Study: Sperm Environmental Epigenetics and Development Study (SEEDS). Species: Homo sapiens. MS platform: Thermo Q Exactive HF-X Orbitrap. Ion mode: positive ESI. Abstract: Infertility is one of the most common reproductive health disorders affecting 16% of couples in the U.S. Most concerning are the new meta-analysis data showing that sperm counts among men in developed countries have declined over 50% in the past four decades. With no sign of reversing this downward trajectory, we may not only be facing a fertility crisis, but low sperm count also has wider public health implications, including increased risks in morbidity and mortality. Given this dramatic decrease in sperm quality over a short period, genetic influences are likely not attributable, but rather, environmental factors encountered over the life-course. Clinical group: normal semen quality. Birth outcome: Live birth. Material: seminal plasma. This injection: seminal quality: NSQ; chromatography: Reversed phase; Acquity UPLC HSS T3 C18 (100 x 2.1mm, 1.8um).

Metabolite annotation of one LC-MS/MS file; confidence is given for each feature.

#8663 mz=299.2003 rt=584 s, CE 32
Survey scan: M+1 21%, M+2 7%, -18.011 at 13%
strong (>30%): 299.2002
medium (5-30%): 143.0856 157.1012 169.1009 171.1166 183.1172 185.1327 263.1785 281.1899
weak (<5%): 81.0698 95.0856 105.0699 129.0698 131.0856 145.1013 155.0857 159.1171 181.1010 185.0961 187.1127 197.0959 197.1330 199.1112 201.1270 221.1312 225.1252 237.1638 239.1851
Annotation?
The ion is C20H27O2+. Estimated probability 1.00.
Peak assignments: 81.0698: C6H9+; 95.0856: C7H11+; 105.0699: C8H9+; 129.0698: C10H9+; 131.0856: C10H11+; 143.0856: C11H11+; 145.1013: C11H13+; 155.0857: C12H11+; 157.1012: C12H13+; 159.1171: C12H15+; 169.1009: C13H13+; 171.1166: C13H15+; 181.1010: C14H13+; 183.1172: C14H15+; 185.0961: C13H13O+; 185.1327: C14H17+; 187.1127: C13H15O+; 197.0959: C14H13O+; 197.1330: C15H17+; 199.1112: C14H15O+; 201.1270: C14H17O+; 237.1638: C18H21+; 281.1899: C20H25O+; 299.2002: precursor

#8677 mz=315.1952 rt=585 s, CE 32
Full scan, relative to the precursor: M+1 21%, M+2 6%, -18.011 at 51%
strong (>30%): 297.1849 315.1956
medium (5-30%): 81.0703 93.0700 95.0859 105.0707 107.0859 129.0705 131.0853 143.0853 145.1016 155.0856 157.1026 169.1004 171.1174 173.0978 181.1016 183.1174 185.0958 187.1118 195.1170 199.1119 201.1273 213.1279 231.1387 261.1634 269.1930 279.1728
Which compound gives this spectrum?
The ion is C20H27O3+. Estimated probability 1.00.
Ranked candidates for C20H28O4 [M+H-H2O]+: PGB3 (LMFA03010141), CCC=CCC(O)C=CC1=C(CC=CCCCC(=O)O)C(=O)CC1 15%; none of these 85%
Peak assignments: 81.0703: C6H9+; 93.0700: C7H9+; 95.0859: C7H11+; 105.0707: C8H9+; 107.0859: C8H11+; 129.0705: C10H9+; 131.0853: C10H11+; 143.0853: C11H11+; 145.1016: C11H13+; 155.0856: C12H11+; 169.1004: C13H13+; 171.1174: C13H15+; 181.1016: C14H13+; 183.1174: C14H15+; 185.0958: C13H13O+; 187.1118: C13H15O+; 195.1170: C15H15+; 199.1119: C14H15O+; 201.1273: C14H17O+; 213.1279: C15H17O+; 231.1387: C15H19O2+; 261.1634: C20H21+; 297.1849: C20H25O2+; 315.1956: precursor

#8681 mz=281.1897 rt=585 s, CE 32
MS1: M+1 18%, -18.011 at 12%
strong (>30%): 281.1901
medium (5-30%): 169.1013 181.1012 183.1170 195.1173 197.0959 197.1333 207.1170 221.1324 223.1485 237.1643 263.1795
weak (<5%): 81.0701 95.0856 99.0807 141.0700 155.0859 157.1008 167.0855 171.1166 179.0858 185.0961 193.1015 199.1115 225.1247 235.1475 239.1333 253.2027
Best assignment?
The ion is C20H25O+. Estimated probability 0.99.
Peak assignments: 81.0701: C6H9+; 95.0856: C7H11+; 99.0807: C6H11O+; 141.0700: C11H9+; 155.0859: C12H11+; 157.1008: C12H13+; 167.0855: C13H11+; 169.1013: C13H13+; 171.1166: C13H15+; 179.0858: C14H11+; 181.1012: C14H13+; 183.1170: C14H15+; 185.0961: C13H13O+; 193.1015: C15H13+; 195.1173: C15H15+; 197.0959: C14H13O+; 197.1333: C15H17+; 199.1115: C14H15O+; 207.1170: C16H15+; 221.1324: C17H17+; 223.1485: C17H19+; 235.1475: C18H19+; 237.1643: C18H21+; 263.1795: C20H23+; 281.1901: precursor

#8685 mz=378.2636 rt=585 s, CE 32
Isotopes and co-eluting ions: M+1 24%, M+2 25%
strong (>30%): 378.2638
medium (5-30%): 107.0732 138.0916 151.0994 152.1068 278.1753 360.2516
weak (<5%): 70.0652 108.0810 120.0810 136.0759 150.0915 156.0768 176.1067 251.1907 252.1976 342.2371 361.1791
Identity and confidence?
The ion is C22H36NO4+. Estimated probability 0.98.
Peak assignments: 70.0652: C4H8N+; 107.0732: C7H9N+•; 108.0810: C7H10N+; 120.0810: C8H10N+; 136.0759: C8H10NO+; 138.0916: C8H12NO+; 150.0915: C9H12NO+; 151.0994: C9H13NO+•; 152.1068: C9H14NO+; 176.1067: C11H14NO+; 278.1753: C16H24NO3+; 378.2638: precursor

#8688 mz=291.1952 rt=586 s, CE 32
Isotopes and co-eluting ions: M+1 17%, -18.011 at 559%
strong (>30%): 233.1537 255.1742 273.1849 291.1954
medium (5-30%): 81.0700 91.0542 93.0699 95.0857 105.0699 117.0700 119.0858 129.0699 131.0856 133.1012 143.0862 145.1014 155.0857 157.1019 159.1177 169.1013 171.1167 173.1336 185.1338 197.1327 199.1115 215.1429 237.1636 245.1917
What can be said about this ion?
The ion is C18H27O3+. Estimated probability 1.00.
Ranked candidates for C18H26O3 [M+H]+: Ecklonialactone A, CCC1OC(=O)CCCCC=CCC=CC2C1CC1OC12 20%; cymatherelactone, CCC1OC(=O)CCCCC=CC2C(CC3OC32)C2CC12 4%; none of these 76%
Peak assignments: 81.0700: C6H9+; 91.0542: C7H7+; 93.0699: C7H9+; 95.0857: C7H11+; 105.0699: C8H9+; 117.0700: C9H9+; 119.0858: C9H11+; 129.0699: C10H9+; 131.0856: C10H11+; 133.1012: C10H13+; 143.0862: C11H11+; 145.1014: C11H13+; 155.0857: C12H11+; 157.1019: C12H13+; 159.1177: C12H15+; 171.1167: C13H15+; 173.1336: C13H17+; 197.1327: C15H17+; 215.1429: C15H19O+; 233.1537: C15H21O2+; 237.1636: C18H21+; 255.1742: C18H23O+; 273.1849: C18H25O2+; 291.1954: precursor

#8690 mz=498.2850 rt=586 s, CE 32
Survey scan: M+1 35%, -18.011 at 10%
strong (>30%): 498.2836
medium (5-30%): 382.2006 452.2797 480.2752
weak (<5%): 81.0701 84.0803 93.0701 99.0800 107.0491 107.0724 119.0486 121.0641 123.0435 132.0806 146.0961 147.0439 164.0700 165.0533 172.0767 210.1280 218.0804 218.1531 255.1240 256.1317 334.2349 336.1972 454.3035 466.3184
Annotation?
The ion is C29H40NO6+. Estimated probability 0.99.
Peak assignments: 81.0701: C6H9+; 84.0803: C5H10N+; 93.0701: C7H9+; 99.0800: C6H11O+; 107.0491: C7H7O+; 107.0724: C7H9N+•; 119.0486: C8H7O+; 121.0641: C8H9O+; 123.0435: C7H7O2+; 132.0806: C9H10N+; 146.0961: C10H12N+; 147.0439: C9H7O2+; 164.0700: C9H10NO2+; 172.0767: C11H10NO+; 210.1280: C15H16N+; 218.0804: C12H12NO3+; 218.1531: C14H20NO+; 336.1972: C22H26NO2+; 382.2006: C23H28NO4+; 452.2797: C28H38NO4+; 480.2752: C29H38NO5+; 498.2836: precursor

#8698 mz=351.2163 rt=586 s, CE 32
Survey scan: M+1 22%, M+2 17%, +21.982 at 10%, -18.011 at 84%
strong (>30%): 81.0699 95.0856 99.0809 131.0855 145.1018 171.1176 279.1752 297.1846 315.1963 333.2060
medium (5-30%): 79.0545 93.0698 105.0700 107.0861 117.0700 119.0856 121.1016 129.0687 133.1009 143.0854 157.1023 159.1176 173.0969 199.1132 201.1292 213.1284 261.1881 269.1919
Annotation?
Likely formula C20H30O5 ([M+H]+, ion C20H31O5+). Estimated probability 0.75.
Peak assignments: 79.0545: C6H7+; 81.0699: C6H9+; 93.0698: C7H9+; 95.0856: C7H11+; 99.0809: C6H11O+; 105.0700: C8H9+; 107.0861: C8H11+; 117.0700: C9H9+; 119.0856: C9H11+; 121.1016: C9H13+; 131.0855: C10H11+; 133.1009: C10H13+; 143.0854: C11H11+; 145.1018: C11H13+; 159.1176: C12H15+; 171.1176: C13H15+; 173.0969: C12H13O+; 279.1752: C20H23O+; 297.1846: C20H25O2+; 315.1963: C20H27O3+; 333.2060: C20H29O4+

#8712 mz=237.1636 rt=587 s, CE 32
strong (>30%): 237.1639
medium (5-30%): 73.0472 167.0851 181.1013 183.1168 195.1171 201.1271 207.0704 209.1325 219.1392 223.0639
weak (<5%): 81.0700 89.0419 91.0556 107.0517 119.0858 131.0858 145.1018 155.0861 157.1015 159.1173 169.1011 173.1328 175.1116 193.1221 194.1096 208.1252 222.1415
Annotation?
The ion is C18H21+. May be an in-source fragment. Estimated probability 0.93.
Peak assignments: 81.0700: C6H9+; 119.0858: C9H11+; 131.0858: C10H11+; 145.1018: C11H13+; 155.0861: C12H11+; 157.1015: C12H13+; 159.1173: C12H15+; 167.0851: C13H11+; 169.1011: C13H13+; 173.1328: C13H17+; 181.1013: C14H13+; 183.1168: C14H15+; 195.1171: C15H15+; 209.1325: C16H17+; 237.1639: precursor

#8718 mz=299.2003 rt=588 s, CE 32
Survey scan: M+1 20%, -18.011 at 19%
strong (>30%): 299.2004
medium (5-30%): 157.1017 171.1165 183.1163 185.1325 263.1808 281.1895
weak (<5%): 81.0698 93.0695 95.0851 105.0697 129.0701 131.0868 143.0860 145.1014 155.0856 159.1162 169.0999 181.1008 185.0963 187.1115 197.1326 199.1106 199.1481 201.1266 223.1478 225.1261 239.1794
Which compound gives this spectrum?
The ion is C20H27O2+. Estimated probability 1.00.
Peak assignments: 81.0698: C6H9+; 93.0695: C7H9+; 95.0851: C7H11+; 105.0697: C8H9+; 129.0701: C10H9+; 143.0860: C11H11+; 145.1014: C11H13+; 155.0856: C12H11+; 157.1017: C12H13+; 159.1162: C12H15+; 171.1165: C13H15+; 181.1008: C14H13+; 183.1163: C14H15+; 185.0963: C13H13O+; 185.1325: C14H17+; 187.1115: C13H15O+; 197.1326: C15H17+; 199.1481: C15H19+; 201.1266: C14H17O+; 223.1478: C17H19+; 239.1794: C18H23+; 281.1895: C20H25O+; 299.2004: precursor

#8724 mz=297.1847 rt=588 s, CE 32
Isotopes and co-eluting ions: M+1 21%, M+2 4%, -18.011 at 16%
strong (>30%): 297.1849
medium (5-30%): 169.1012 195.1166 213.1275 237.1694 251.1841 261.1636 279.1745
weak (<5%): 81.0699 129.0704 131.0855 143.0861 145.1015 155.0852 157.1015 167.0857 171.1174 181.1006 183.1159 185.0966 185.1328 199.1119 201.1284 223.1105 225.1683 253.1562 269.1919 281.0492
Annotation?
The ion is C20H25O2+. Estimated probability 1.00.
Peak assignments: 81.0699: C6H9+; 129.0704: C10H9+; 131.0855: C10H11+; 143.0861: C11H11+; 145.1015: C11H13+; 155.0852: C12H11+; 157.1015: C12H13+; 167.0857: C13H11+; 169.1012: C13H13+; 171.1174: C13H15+; 181.1006: C14H13+; 185.0966: C13H13O+; 185.1328: C14H17+; 195.1166: C15H15+; 199.1119: C14H15O+; 201.1284: C14H17O+; 213.1275: C15H17O+; 261.1636: C20H21+; 279.1745: C20H23O+; 297.1849: precursor

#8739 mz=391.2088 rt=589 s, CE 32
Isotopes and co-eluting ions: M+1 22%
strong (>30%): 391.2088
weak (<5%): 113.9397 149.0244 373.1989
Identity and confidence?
The ion is C20H32NaO6+. Estimated probability 0.92.
Peak assignments: 149.0244: C8H5O3+; 373.1989: C20H30NaO5+; 391.2088: precursor

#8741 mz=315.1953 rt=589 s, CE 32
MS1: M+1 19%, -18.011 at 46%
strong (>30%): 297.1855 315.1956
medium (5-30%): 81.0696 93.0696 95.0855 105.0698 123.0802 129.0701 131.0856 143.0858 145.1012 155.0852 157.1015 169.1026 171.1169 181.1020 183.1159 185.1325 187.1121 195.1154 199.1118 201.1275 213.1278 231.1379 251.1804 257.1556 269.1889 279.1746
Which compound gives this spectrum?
The ion is C20H27O3+. Estimated probability 1.00.
Peak assignments: 81.0696: C6H9+; 93.0696: C7H9+; 95.0855: C7H11+; 105.0698: C8H9+; 123.0802: C8H11O+; 129.0701: C10H9+; 131.0856: C10H11+; 143.0858: C11H11+; 145.1012: C11H13+; 155.0852: C12H11+; 157.1015: C12H13+; 171.1169: C13H15+; 181.1020: C14H13+; 185.1325: C14H17+; 187.1121: C13H15O+; 199.1118: C14H15O+; 201.1275: C14H17O+; 213.1278: C15H17O+; 231.1379: C15H19O2+; 251.1804: C19H23+; 279.1746: C20H23O+; 297.1855: C20H25O2+; 315.1956: precursor
